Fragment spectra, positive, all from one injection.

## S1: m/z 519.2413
(519.2456, 9) <C20H35N6O10+ (precursor)>; (501.2309, 6) <C20H33N6O9+>; (430.1957, 3); (373.1724, 19) <C15H25N4O7+>; (357.1777, 3); (355.1622, 3); (286.1401, 6) <C12H20N3O5+>; (262.1032, 13) <C9H16N3O6+>; (258.1450, 14) <C11H20N3O4+>; (244.0932, 10) <C9H14N3O5+>; (229.1185, 8) <C10H17N2O4+>; (213.1236, 4) <C10H17N2O3+>; (198.0875, 7) <C8H12N3O3+>; (173.0559, 12) <C6H9N2O4+>; (171.1132, 5) <C8H15N2O2+>; (147.0769, 7) <C5H11N2O3+>; (145.0609, 15) <C5H9N2O3+>; (143.1179, 8) <C7H15N2O+>; (127.0504, 4); (117.0660, 5) <C4H9N2O2+>; (90.0550, 4); (86.0966, 100) <C5H12N+>
Assignment: Likely formula C20H34N6O10 ([M+H]+, ion C20H35N6O10+). Confidence 0.97. tR 74 s.

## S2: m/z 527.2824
(527.2825, 66) <C23H39N6O8+ (precursor)>; (509.2723, 6) <C23H37N6O7+>; (408.2231, 4); (398.1429, 5); (311.1716, 18) <C14H23N4O4+>; (283.1765, 10) <C13H23N4O3+>; (274.1396, 37) <C11H20N3O5+>; (256.1292, 38) <C11H18N3O4+>; (254.1504, 12) <C12H20N3O3+>; (244.1289, 3); (239.1016, 4); (236.1396, 19) <C12H18N3O2+>; (226.1549, 7) <C11H20N3O2+>; (217.1187, 72) <C9H17N2O4+>; (212.1033, 8) <C9H14N3O3+>; (208.1447, 4) <C11H18N3O+>; (199.1080, 6) <C9H15N2O3+>; (187.0714, 8) <C7H11N2O4+>; (169.1337, 14) <C9H17N2O+>; (155.0816, 100) <C7H11N2O2+>; (127.0867, 99) <C6H11N2O+>; (84.0810, 3)
Assignment: Likely formula C23H38N6O8 ([M+H]+, ion C23H39N6O8+). Confidence 0.90. tR 76 s.
Possible structures for C23H38N6O8 [M+H]+ (probability): CC(C)C(NC(=O)C1CCCN1C(=O)CN)C(=O)NCC(=O)N1CCCC1C(=O)NC(C(=O)O)C(C)O (in silico) 11% | other 89%

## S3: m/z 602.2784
(432.1729, 100) <C16H26N5O9+>; (416.2144, 8); (414.1630, 4); (412.2197, 8) <C18H30N5O6+>; (384.2237, 7); (357.1409, 28) <C14H21N4O7+>; (319.1253, 2); (299.1354, 3); (286.1036, 4); (262.1033, 6) <C9H16N3O6+>; (244.0930, 4) <C9H14N3O5+>; (242.1137, 39) <C10H16N3O4+>; (214.1187, 8) <C9H16N3O3+>; (191.0663, 18) <C6H11N2O5+>; (188.1032, 5) <C7H14N3O3+>; (187.0715, 7) <C7H11N2O4+>; (171.0765, 72) <C7H11N2O3+>; (143.1181, 7) <C7H15N2O+>; (143.0817, 26) <C6H11N2O2+>; (129.0659, 3); (86.0966, 5) <C5H12N+>; (86.0602, 34) <C4H8NO+>
Assignment: Likely formula C24H39N7O11 ([M+H]+, ion C24H40N7O11+). Confidence 0.99. tR 76 s.

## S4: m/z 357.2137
(357.2134, 5) <C16H29N4O5+ (precursor)>; (268.1659, 1); (244.1294, 31) <C10H18N3O4+>; (227.1028, 2); (226.1190, 2); (201.1236, 1); (187.1079, 100) <C8H15N2O3+>; (173.0925, 1); (171.1130, 3); (155.0816, 23) <C7H11N2O2+>; (143.1183, 2); (127.0867, 21) <C6H11N2O+>; (86.0966, 14) <C5H12N+>
Assignment: Likely formula C16H28N4O5 ([M+H]+, ion C16H29N4O5+). Confidence 0.98. tR 77 s.
Possible structures for C16H28N4O5 [M+H]+ (probability): CC(C)CC(N)C(=O)NCC(=O)N1CCCC1C(=O)NC(C)C(=O)O (in silico) 9% | CCC(C)C(N)C(=O)NCC(=O)N1CCCC1C(=O)NC(C)C(=O)O (in silico) 8% | other 83%

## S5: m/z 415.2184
(415.2176, 55) <C18H31N4O7+ (precursor)>; (397.2086, 1); (358.1372, 1); (328.1511, 2); (312.1190, 1); (302.1345, 100) <C12H20N3O6+>; (284.1240, 4); (268.1658, 4); (211.1442, 18) <C11H19N2O2+>; (205.0822, 15) <C7H13N2O5+>; (187.0715, 3); (183.1493, 25) <C10H19N2O+>; (173.0921, 3); (171.0765, 3); (170.0448, 3); (155.0816, 33) <C7H11N2O2+>; (148.0605, 5) <C5H10NO4+>; (130.0501, 3); (127.0866, 8) <C6H11N2O+>; (126.0550, 2); (98.0601, 4); (86.0966, 16) <C5H12N+>
Assignment: Likely formula C18H30N4O7 ([M+H]+, ion C18H31N4O7+). Confidence 0.94. tR 80 s.
Possible structures for C18H30N4O7 [M+H]+ (probability): CCC(C)C(N)C(=O)N1CCCC1C(=O)NCC(=O)NC(CCC(=O)O)C(=O)O (in silico) 7% | CC(C)CC(N)C(=O)N1CCCC1C(=O)NCC(=O)NC(CCC(=O)O)C(=O)O (in silico) 6% | other 87%

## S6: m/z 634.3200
(634.3218, 83) <C29H44N7O9+ (precursor)>; (430.2300, 100) <C18H32N5O7+>; (412.2194, 18) <C18H30N5O6+>; (317.1822, 18) <C13H25N4O5+>; (299.1711, 10); (286.1392, 4) <C12H20N3O5+>; (268.1298, 5); (260.1607, 58) <C11H22N3O4+>; (242.1501, 56) <C11H20N3O3+>; (224.1387, 7) <C11H18N3O2+>; (177.1024, 22) <C10H13N2O+>; (171.0765, 44) <C7H11N2O3+>; (163.1079, 19) <C6H15N2O3+>; (155.0818, 20) <C7H11N2O2+>; (145.0974, 43) <C6H13N2O2+>; (143.0818, 13) <C6H11N2O2+>; (128.0705, 14) <C6H10NO2+>; (127.0866, 16) <C6H11N2O+>; (120.0809, 21) <C8H10N+>; (116.0710, 4) <C5H10NO2+>; (100.0758, 10) <C5H10NO+>; (86.0602, 34) <C4H8NO+>
Assignment: Likely formula C29H43N7O9 ([M+H]+, ion C29H44N7O9+). Confidence 0.92. tR 80 s.

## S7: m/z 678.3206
(678.3215, 100) <C29H44N9O10+ (precursor)>; (474.2303, 3) <C18H32N7O8+>; (457.2049, 17) <C18H29N6O8+>; (414.1987, 3); (317.1454, 4); (300.1187, 9) <C12H18N3O6+>; (272.1240, 4) <C11H18N3O5+>; (271.1408, 3); (269.1244, 3) <C11H17N4O4+>; (226.1186, 4) <C10H16N3O3+>; (187.0714, 4) <C7H11N2O4+>; (177.1025, 12) <C10H13N2O+>; (175.1191, 20) <C6H15N4O2+>; (171.0766, 20) <C7H11N2O3+>; (158.0926, 8) <C6H12N3O2+>; (143.0817, 9) <C6H11N2O2+>; (120.0809, 18) <C8H10N+>; (116.0707, 8) <C5H10NO2+>; (115.0867, 7) <C5H11N2O+>; (112.0870, 5) <C5H10N3+>; (102.0551, 3) <C4H8NO2+>; (86.0602, 26) <C4H8NO+>
Assignment: Likely formula C29H43N9O10 ([M+H]+, ion C29H44N9O10+). Likely class: Carboxylic acids and derivatives. Confidence 0.99. tR 81 s.
Possible structures for C29H43N9O10 [M+H]+ (probability): NCC(=O)NC(Cc1ccccc1)C(=O)N1CC(O)CC1C(=O)NCC(=O)NC(CCC(=O)O)C(=O)NC(CCCN=C(N)N)C(=O)O 16% | other 84%

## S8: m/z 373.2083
(373.2085, 49) <C16H29N4O6+ (precursor)>; (355.1984, 3); (327.2025, 3); (312.1554, 4) <C14H22N3O5+>; (302.1709, 100) <C13H24N3O5+>; (284.1606, 3); (270.1451, 3); (260.1242, 3); (242.1137, 8) <C10H16N3O4+>; (189.1235, 19) <C8H17N2O3+>; (189.0874, 5) <C7H13N2O4+>; (185.0922, 37) <C8H13N2O3+>; (171.0766, 46) <C7H11N2O3+>; (157.0974, 36) <C7H13N2O2+>; (147.0764, 3); (143.1180, 10) <C7H15N2O+>; (143.0816, 23) <C6H11N2O2+>; (132.1020, 7) <C6H14NO2+>; (132.0656, 7) <C5H10NO3+>; (114.0550, 3); (86.0966, 16) <C5H12N+>; (86.0602, 96) <C4H8NO+>
Assignment: Likely formula C16H28N4O6 ([M+H]+, ion C16H29N4O6+). Likely class: Carboxylic acids and derivatives. Confidence 1.00. tR 83 s.
Possible structures for C16H28N4O6 [M+H]+ (probability): CC(C)CC(NC(=O)CNC(=O)C1CC(O)CN1C(=O)C(C)N)C(=O)O (in silico) 9% | CCC(C)C(NC(=O)CNC(=O)C1CC(O)CN1C(=O)C(C)N)C(=O)O (in silico) 3% | other 88%

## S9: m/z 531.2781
(442.2298, 4) <C19H32N5O7+>; (414.2348, 3); (361.1718, 100) <C14H25N4O7+>; (343.1613, 53) <C14H23N4O6+>; (272.1239, 35) <C11H18N3O5+>; (254.1133, 6) <C11H16N3O4+>; (248.1239, 4) <C9H18N3O5+>; (244.1291, 3); (230.1135, 21) <C9H16N3O4+>; (228.0980, 5) <C9H14N3O4+>; (226.1186, 6) <C10H16N3O3+>; (191.1025, 22) <C7H15N2O4+>; (173.0921, 41) <C7H13N2O3+>; (171.0764, 48) <C7H11N2O3+>; (159.0765, 12) <C6H11N2O3+>; (143.1179, 12) <C7H15N2O+>; (143.0815, 24) <C6H11N2O2+>; (131.0815, 4) <C5H11N2O2+>; (90.0550, 4); (86.0965, 7) <C5H12N+>; (86.0601, 39) <C4H8NO+>; (84.0445, 3)
Assignment: Likely formula C22H38N6O9 ([M+H]+, ion C22H39N6O9+). Confidence 0.97. tR 84 s.

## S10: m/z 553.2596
(553.2596, 100) <C22H38N6NaO9+ (precursor)>; (535.2490, 1); (509.2326, 4) <C20H34N6NaO8+>; (482.2224, 36) <C19H33N5NaO8+>; (464.2123, 4) <C19H31N5NaO7+>; (438.1958, 12) <C17H29N5NaO7+>; (436.2172, 7) <C18H31N5NaO6+>; (420.2229, 9); (392.1906, 2); (383.1545, 1); (381.1749, 32) <C15H26N4NaO6+>; (363.1646, 1); (335.1694, 4); (324.1534, 2) <C13H23N3NaO5+>; (312.1174, 1); (268.0899, 1); (266.1130, 1); (211.1055, 1); (211.0687, 1)
Assignment: Likely formula C22H38N6O9 ([M+Na]+, ion C22H38N6NaO9+). Confidence 0.95. tR 84 s.

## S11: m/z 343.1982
(343.1973, 1) <C15H27N4O5+ (precursor)>; (258.1322, 1); (229.1549, 1); (173.0923, 100) <C7H13N2O3+>; (171.1129, 2); (155.0817, 2); (143.1180, 17) <C7H15N2O+>; (127.0866, 2); (86.0966, 10) <C5H12N+>
Assignment: Likely formula C15H26N4O5 ([M+H]+, ion C15H27N4O5+). Likely class: Polypeptides. Confidence 0.99. tR 86 s.
Possible structures for C15H26N4O5 [M+H]+ (probability): CC(C)CC(NC(=O)CN)C(=O)N1CCCC1C(=O)NCC(=O)O (in silico) 9% | CCC(C)C(NC(=O)CN)C(=O)N1CCCC1C(=O)NCC(=O)O (in silico) 3% | other 88%

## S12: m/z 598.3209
(598.3207, 15) <C26H44N7O9+ (precursor)>; (428.2141, 5) <C18H30N5O7+>; (412.2206, 3); (384.2251, 3); (357.1773, 76) <C15H25N4O6+>; (339.1673, 2); (286.1403, 3); (284.1592, 2); (268.1290, 3); (260.1250, 2); (244.1293, 16) <C10H18N3O4+>; (242.1492, 2); (199.1442, 2); (187.1079, 100) <C8H15N2O3+>; (185.0930, 2); (171.1129, 11) <C8H15N2O2+>; (171.0766, 16) <C7H11N2O3+>; (155.0817, 13) <C7H11N2O2+>; (143.0817, 6) <C6H11N2O2+>; (127.0867, 8) <C6H11N2O+>; (86.0966, 8) <C5H12N+>; (86.0602, 12) <C4H8NO+>
Assignment: Likely formula C26H43N7O9 ([M+H]+, ion C26H44N7O9+). Confidence 0.91. tR 86 s.

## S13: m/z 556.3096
(556.3107, 7) <C24H42N7O8+ (precursor)>; (400.2192, 19) <C17H30N5O6+>; (313.1866, 3); (301.1504, 53) <C12H21N4O5+>; (285.1922, 2); (284.1241, 3); (256.1654, 2); (244.1293, 100) <C10H18N3O4+>; (238.1554, 2); (227.1029, 7) <C10H15N2O4+>; (226.1188, 2); (214.1186, 3); (211.1441, 3); (157.0973, 9) <C7H13N2O2+>; (155.0816, 30) <C7H11N2O2+>; (147.0765, 31) <C5H11N2O3+>; (130.0499, 8) <C5H8NO3+>; (129.1023, 14) <C6H13N2O+>; (127.0867, 29) <C6H11N2O+>; (115.0867, 2); (101.0711, 6) <C4H9N2O+>; (84.0445, 2)
Assignment: Likely formula C24H41N7O8 ([M+H]+, ion C24H42N7O8+). Confidence 0.97. tR 86 s.

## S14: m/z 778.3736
(778.3735, 100) <C34H52N9O12+ (precursor)>; (624.2990, 11) <C27H42N7O10+>; (592.2726, 7) <C26H38N7O9+>; (454.2301, 64); (422.2032, 9); (357.1771, 26); (325.1508, 20); (297.1555, 7); (268.1292, 23) <C12H18N3O4+>; (260.1242, 13) <C10H18N3O5+>; (250.1188, 14) <C12H16N3O3+>; (244.1293, 9) <C10H18N3O4+>; (211.1079, 11) <C10H15N2O3+>; (187.1078, 42) <C8H15N2O3+>; (171.0766, 30) <C7H11N2O3+>; (167.0816, 8) <C8H11N2O2+>; (155.0816, 50) <C7H11N2O2+>; (143.0815, 10) <C6H11N2O2+>; (142.0499, 6) <C6H8NO3+>; (139.0864, 6) <C7H11N2O+>; (127.0867, 86) <C6H11N2O+>; (86.0602, 19) <C4H8NO+>
Assignment: Likely formula C34H51N9O12 ([M+H]+, ion C34H52N9O12+). Confidence 0.94. tR 86 s.
Possible structures for C34H51N9O12 [M+H]+ (probability): CC(NC(=O)C1CCCN1C(=O)CNC(=O)C1CC(O)CN1C(=O)C1CCCN1C(=O)CNC(=O)C1CC(O)CN1C(=O)C1CCCN1C(=O)CN)C(=O)O (in silico) 18% | other 82%

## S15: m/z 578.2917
(578.2917, 100) <C24H41N7NaO8+ (precursor)>; (561.2650, 7) <C24H38N6NaO8+>; (533.2702, 19) <C23H38N6NaO7+>; (521.2709, 1); (450.2328, 37); (432.2231, 3); (424.2200, 2); (415.1953, 2); (406.2041, 2) <C14H28N7O7+>; (358.1807, 2) <C11H25N7NaO5+>; (353.1802, 12) <C14H26N4NaO5+>; (335.1692, 2); (309.1557, 2); (307.1737, 4); (270.1449, 14); (252.1340, 2) <C12H18N3O3+>; (250.1528, 4) <C11H21N3NaO2+>; (234.1236, 2) <C12H16N3O2+>; (187.1077, 3) <C8H15N2O3+>; (173.0922, 7) <C7H13N2O3+>; (155.0816, 10) <C7H11N2O2+>; (127.0867, 12) <C6H11N2O+>
Assignment: Ion formula C24H41N7NaO8+; adduct and structure open. Likely class: Polypeptides. Confidence 0.99. tR 86 s.

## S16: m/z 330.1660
(312.1551, 11) <C14H22N3O5+>; (229.1549, 1); (225.1236, 12) <C11H17N2O3+>; (201.1232, 3); (197.1285, 66) <C10H17N2O2+>; (177.1024, 4) <C10H13N2O+>; (152.1073, 1); (141.0659, 7) <C6H9N2O2+>; (129.0659, 8) <C5H9N2O2+>; (120.0809, 5) <C8H10N+>; (113.0710, 2); (106.0499, 100) <C3H8NO3+>; (88.0394, 11) <C3H6NO2+>; (86.0966, 54) <C5H12N+>; (84.0446, 20) <C4H6NO+>
Assignment: Ion formula C14H24N3O6+; adduct and structure open. Confidence 1.00. tR 87 s.
Possible structures (probability): Glu-Leu-Ser, CC(C)CC(NC(=O)C(N)CCC(=O)O)C(=O)NC(CO)C(=O)O as [M+H-H2O]+ 12% | CC(C)CC(NC(=O)C1CCC(=O)N1)C(=O)NC(CO)C(=O)O as [M+H]+ (in silico) 7% | Glu-Ile-Ser, CCC(C)C(NC(=O)C(N)CCC(=O)O)C(=O)NC(CO)C(=O)O as [M+H-H2O]+ 4% | other 77%

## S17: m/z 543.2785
(543.2790, 5) <C23H39N6O9+ (precursor)>; (373.1723, 95) <C15H25N4O7+>; (355.1616, 6) <C15H23N4O6+>; (337.1512, 1); (284.1609, 2); (268.1294, 3); (260.1243, 16) <C10H18N3O5+>; (244.1294, 28) <C10H18N3O4+>; (242.1138, 8) <C10H16N3O4+>; (203.1027, 100) <C8H15N2O4+>; (189.0871, 8) <C7H13N2O4+>; (185.0922, 4) <C8H13N2O3+>; (171.1129, 4) <C8H15N2O2+>; (171.0766, 22) <C7H11N2O3+>; (157.0977, 1); (155.0817, 17) <C7H11N2O2+>; (147.0764, 2); (143.1181, 8) <C7H15N2O+>; (143.0817, 11) <C6H11N2O2+>; (127.0867, 10) <C6H11N2O+>; (86.0966, 11) <C5H12N+>; (86.0602, 19) <C4H8NO+>
Assignment: Likely formula C23H38N6O9 ([M+H]+, ion C23H39N6O9+). Confidence 0.94. tR 88 s.

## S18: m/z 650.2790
(462.1988, 17); (446.1884, 46) <C17H28N5O9+>; (444.1872, 4); (434.2036, 12); (428.1777, 7) <C17H26N5O8+>; (315.1298, 3); (276.1189, 13) <C10H18N3O6+>; (258.1086, 61) <C10H16N3O5+>; (240.0981, 9) <C10H14N3O4+>; (230.1139, 6) <C9H16N3O4+>; (201.0871, 7) <C8H13N2O4+>; (189.0871, 100) <C7H13N2O4+>; (188.1036, 7) <C7H14N3O3+>; (187.0716, 4) <C7H11N2O4+>; (177.1024, 10) <C10H13N2O+>; (173.0923, 3); (171.0766, 40) <C7H11N2O3+>; (155.0816, 3); (145.0609, 4); (143.0817, 13) <C6H11N2O2+>; (120.0809, 12) <C8H10N+>; (86.0602, 43) <C4H8NO+>
Assignment: Likely formula C28H39N7O11 ([M+H]+, ion C28H40N7O11+). Confidence 0.96. tR 90 s.

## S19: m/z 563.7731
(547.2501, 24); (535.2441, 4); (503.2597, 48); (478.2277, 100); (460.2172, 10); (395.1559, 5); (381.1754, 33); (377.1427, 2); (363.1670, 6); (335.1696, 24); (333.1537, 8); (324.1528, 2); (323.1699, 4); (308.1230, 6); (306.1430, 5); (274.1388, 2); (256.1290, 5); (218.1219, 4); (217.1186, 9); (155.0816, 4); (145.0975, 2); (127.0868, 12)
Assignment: No annotation. tR 90 s.

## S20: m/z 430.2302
(366.1713, 1); (302.1709, 23) <C13H24N3O5+>; (260.1242, 100) <C10H18N3O5+>; (242.1137, 3); (189.1238, 2); (189.0873, 3); (171.1116, 2); (171.0766, 40) <C7H11N2O3+>; (155.0816, 1); (147.0765, 4) <C5H11N2O3+>; (143.1179, 11) <C7H15N2O+>; (143.0816, 23) <C6H11N2O2+>; (127.0866, 2); (101.0712, 2); (90.0550, 1); (86.0966, 7) <C5H12N+>; (86.0602, 72) <C4H8NO+>
Assignment: Likely formula C18H31N5O7 ([M+H]+, ion C18H32N5O7+). Confidence 1.00. tR 90 s.
Possible structures for C18H31N5O7 [M+H]+ (probability): CC(C)CC(NC(=O)CN)C(=O)N1CC(O)CC1C(=O)NCC(=O)NC(C)C(=O)O (in silico) 8% | CCC(C)C(NC(=O)CN)C(=O)N1CC(O)CC1C(=O)NCC(=O)NC(C)C(=O)O (in silico) 3% | other 89%

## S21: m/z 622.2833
(622.2808, 16) <C27H40N7O10+ (precursor)>; (604.2734, 4) <C27H38N7O9+>; (454.2297, 43) <C20H32N5O7+>; (436.1822, 29) <C19H26N5O7+>; (418.1711, 6); (408.1875, 28); (379.1614, 24); (357.1771, 28); (333.1555, 30); (278.1135, 4); (268.1288, 8) <C12H18N3O4+>; (266.1135, 22) <C12H16N3O4+>; (250.1181, 4) <C12H16N3O3+>; (244.1292, 7) <C10H18N3O4+>; (238.1191, 3); (211.1078, 9) <C10H15N2O3+>; (187.1078, 100) <C8H15N2O3+>; (183.0766, 6) <C8H11N2O3+>; (171.0768, 5) <C7H11N2O3+>; (165.1024, 40) <C9H13N2O+>; (155.0816, 6) <C7H11N2O2+>; (127.0865, 3)
Assignment: Likely formula C27H39N7O10 ([M+H]+, ion C27H40N7O10+). Confidence 0.95. tR 91 s.
Possible structures for C27H39N7O10 [M+H]+ (probability): CC(NC(=O)C1CCCN1C(=O)CNC(=O)C1CC(O)CN1C(=O)C1CCCN1C(=O)CNC(=O)C1CCC(=O)N1)C(=O)O (in silico) 15% | other 85%

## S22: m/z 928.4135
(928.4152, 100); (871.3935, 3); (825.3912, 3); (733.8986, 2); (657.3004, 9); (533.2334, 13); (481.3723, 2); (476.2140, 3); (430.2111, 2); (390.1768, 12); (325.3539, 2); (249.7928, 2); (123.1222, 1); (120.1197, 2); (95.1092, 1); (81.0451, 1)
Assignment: No confident match or formula. tR 93 s.

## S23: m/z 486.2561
(486.2564, 9) <C21H36N5O8+ (precursor)>; (468.2449, 5) <C21H34N5O7+>; (450.2338, 5) <C21H32N5O6+>; (355.1977, 11) <C16H27N4O5+>; (327.2027, 11); (284.1604, 7) <C13H22N3O4+>; (244.1293, 88) <C10H18N3O4+>; (242.1135, 10) <C10H16N3O4+>; (227.1029, 6) <C10H15N2O4+>; (226.1189, 6) <C10H16N3O3+>; (225.1236, 10) <C11H17N2O3+>; (215.1394, 20) <C10H19N2O3+>; (197.1284, 18) <C10H17N2O2+>; (187.1078, 100) <C8H15N2O3+>; (185.0922, 7) <C8H13N2O3+>; (171.0764, 11) <C7H11N2O3+>; (155.0816, 65) <C7H11N2O2+>; (132.0657, 6) <C5H10NO3+>; (129.0659, 7) <C5H9N2O2+>; (127.0866, 62) <C6H11N2O+>; (86.0966, 16) <C5H12N+>; (86.0602, 8) <C4H8NO+>
Assignment: Likely formula C21H35N5O8 ([M+H]+, ion C21H36N5O8+). Confidence 0.90. tR 94 s.

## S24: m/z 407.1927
(407.1926, 29) <C19H27N4O6+ (precursor)>; (318.1446, 3); (304.1286, 1); (261.1232, 18) <C14H17N2O3+>; (260.1241, 100) <C10H18N3O5+>; (242.1135, 2); (233.1285, 18) <C13H17N2O2+>; (189.0869, 2); (171.0765, 34) <C7H11N2O3+>; (147.0764, 10) <C5H11N2O3+>; (143.0815, 18) <C6H11N2O2+>; (142.0500, 2); (120.0808, 42) <C8H10N+>; (114.0550, 4); (101.0710, 1); (90.0550, 3); (86.0602, 81) <C4H8NO+>
Assignment: Likely formula C19H26N4O6 ([M+H]+, ion C19H27N4O6+). Confidence 1.00. tR 96 s.
Possible structures for C19H26N4O6 [M+H]+ (probability): CC(NC(=O)CNC(=O)C1CC(O)CN1C(=O)C(N)Cc1ccccc1)C(=O)O (in silico) 20% | other 80%

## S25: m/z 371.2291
(371.2293, 4) <C17H31N4O5+ (precursor)>; (325.2232, 2); (272.1605, 24) <C12H22N3O4+>; (255.1335, 1); (254.1501, 4); (226.1551, 2); (215.1394, 100) <C10H19N2O3+>; (169.1337, 6) <C9H17N2O+>; (157.0974, 3); (155.0816, 19) <C7H11N2O2+>; (129.1023, 2); (127.0867, 18) <C6H11N2O+>; (118.0864, 1)
Assignment: Likely formula C17H30N4O5 ([M+H]+, ion C17H31N4O5+). Likely class: Polypeptides. Confidence 1.00. tR 96 s.
Possible structures for C17H30N4O5 [M+H]+ (probability): CC(C)C(N)C(=O)NCC(=O)N1CCCC1C(=O)NC(C(=O)O)C(C)C (in silico) 22% | other 78%

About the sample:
Organism or sample type: Pseudomonas sp. 1606 and Bacillus
Instrument: Q Exactive
Preparation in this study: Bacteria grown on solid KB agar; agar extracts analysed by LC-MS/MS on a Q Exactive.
Run details: time: 48 h
Project: Pseud Bac interaction
Accession: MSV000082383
